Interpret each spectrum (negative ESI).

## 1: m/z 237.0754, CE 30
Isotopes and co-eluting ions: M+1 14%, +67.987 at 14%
79.956/22; 80.963/94; 83.049/86 C5H7O-; 109.028/151 C6H5O2-; 135.043/1000 C8H7O2-; 151.075/24; 175.075/149 C11H11O2-; 177.053/36; 193.049/23; 193.086/41 C11H13O3-; 228.925/20; 237.076/272 C12H13O5- precursor
Annotation: C12H13O5-; most likely C12H14O5 as [M-H]-. No structure assigned. Confidence 0.94. Elutes at 2.0 min.

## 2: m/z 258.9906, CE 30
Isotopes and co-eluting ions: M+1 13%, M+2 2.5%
79.956/203; 96.959/30; 135.043/196 C8H7O2-; 179.033/1000 C9H7O4-; 211.031/22; 219.030/22; 258.989/166 C9H7O7S- precursor
Annotation: C9H7O7S-; most likely C9H8O7S as [M-H]-. No structure assigned. Confidence 0.98. Elutes at 2.0 min.

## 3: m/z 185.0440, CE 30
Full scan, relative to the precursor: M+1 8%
69.033/81 C4H5O-; 88.039/53; 96.007/74; 97.064/599 C6H9O-; 113.023/1000 C5H5O3-; 141.054/60 C7H9O3-; 185.044/170 C8H9O5- precursor
Annotation: C8H9O5-; most likely C8H10O5 as [M-H]-. No structure assigned. Confidence 0.84. Elutes at 2.0 min.
Structure candidates for C8H10O5 [M-H]-, most likely first: 3-(2,6-dioxooxan-3-yl)propanoic acid, O=C(O)CCC1CCC(=O)OC1=O, p=15%; other, p=85%

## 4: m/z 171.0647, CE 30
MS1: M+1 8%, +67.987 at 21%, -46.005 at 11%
79.956/18; 81.960/8; 83.048/8; 97.064/269 C6H9O-; 107.048/17 C7H7O-; 109.064/30 C7H9O-; 123.043/56 C7H7O2-; 127.038/14 C6H7O3-; 127.074/34 C7H11O2-; 134.864/35; 136.861/30; 169.049/32; 171.065/1000 C8H11O4- precursor
Annotation: Ion formula C8H11O4-; adduct and structure open. Confidence 0.90. Elutes at 2.0 min.

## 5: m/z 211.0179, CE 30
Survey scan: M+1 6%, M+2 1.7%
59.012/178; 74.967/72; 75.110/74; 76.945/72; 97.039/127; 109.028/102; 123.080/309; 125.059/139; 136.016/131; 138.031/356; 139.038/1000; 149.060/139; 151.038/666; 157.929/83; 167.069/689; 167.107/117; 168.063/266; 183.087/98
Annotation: No annotation. Elutes at 2.0 min.

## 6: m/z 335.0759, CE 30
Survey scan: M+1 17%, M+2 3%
93.033/49 C6H5O-; 133.028/23; 135.043/205 C8H7O2-; 137.022/21; 161.023/1000 C9H5O3-; 173.043/101 C7H9O5-; 179.034/127 C9H7O4-; 335.076/610 C16H15O8- precursor
Annotation: C16H15O8-; most likely C16H16O8 as [M-H]-. No structure assigned. Confidence 0.87. Elutes at 2.0 min.
Structure candidates for C16H16O8 [M-H]-, most likely first: 3-Caffeoylquinic acid lactone, O=C(C=Cc1ccc(O)c(O)c1)OC1CC2(O)CC(OC2=O)C1O, p=10%; 4-Caffeoyl-1,5-quinide, O=C(C=Cc1ccc(O)c(O)c1)OC1C(O)CC2(O)CC1OC2=O, p=9%; 4-o-caffeoylshikimic acid, O=C(C=Cc1ccc(O)c(O)c1)OC1C(O)C=C(C(=O)O)CC1O, p=4%; Dactylifric acid, O=C(C=Cc1ccc(O)c(O)c1)OC1C=C(C(=O)O)CC(O)C1O, p=4%; O=C(C=Cc1ccc(O)c(O)c1)OC1CC2(O)CC(O)C1OC2=O, p=3%; other, p=70%

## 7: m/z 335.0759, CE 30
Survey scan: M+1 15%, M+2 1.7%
93.033/52 C6H5O-; 135.043/247 C8H7O2-; 137.023/27; 161.023/1000 C9H5O3-; 173.044/106 C7H9O5-; 179.033/114 C9H7O4-; 335.076/662 C16H15O8- precursor
Annotation: C16H15O8-; most likely C16H16O8 as [M-H]-. No structure assigned. Confidence 0.87. Elutes at 2.0 min.
Structure candidates for C16H16O8 [M-H]-, most likely first: 3-Caffeoylquinic acid lactone, O=C(C=Cc1ccc(O)c(O)c1)OC1CC2(O)CC(OC2=O)C1O, p=10%; 4-Caffeoyl-1,5-quinide, O=C(C=Cc1ccc(O)c(O)c1)OC1C(O)CC2(O)CC1OC2=O, p=9%; 4-o-caffeoylshikimic acid, O=C(C=Cc1ccc(O)c(O)c1)OC1C(O)C=C(C(=O)O)CC1O, p=4%; Dactylifric acid, O=C(C=Cc1ccc(O)c(O)c1)OC1C=C(C(=O)O)CC(O)C1O, p=4%; O=C(C=Cc1ccc(O)c(O)c1)OC1CC2(O)CC(O)C1OC2=O, p=3%; other, p=70%

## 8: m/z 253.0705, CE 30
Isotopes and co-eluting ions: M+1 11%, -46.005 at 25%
55.017/25 C3H3O-; 59.012/29 C2H3O2-; 97.028/40 C5H5O2-; 137.059/97 C8H9O2-; 141.018/60 C6H5O4-; 153.054/180 C8H9O3-; 165.091/31 C10H13O2-; 167.070/41 C9H11O3-; 191.054/26; 193.049/89 C10H9O4-; 209.045/39 C10H9O5-; 209.081/103 C11H13O4-; 211.060/105 C10H11O5-; 253.071/1000 C12H13O6- precursor
Annotation: Ion formula C12H13O6-; adduct and structure open. Confidence 1.00. Elutes at 2.0 min.

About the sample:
Source: Homo sapiens
MS platform: Thermo Q Exactive Plus Orbitrap
This injection: time: time point 13; method: HILIC, negative mode; material: jejunum lumen supernatant; factor: Time point 13
Dataset: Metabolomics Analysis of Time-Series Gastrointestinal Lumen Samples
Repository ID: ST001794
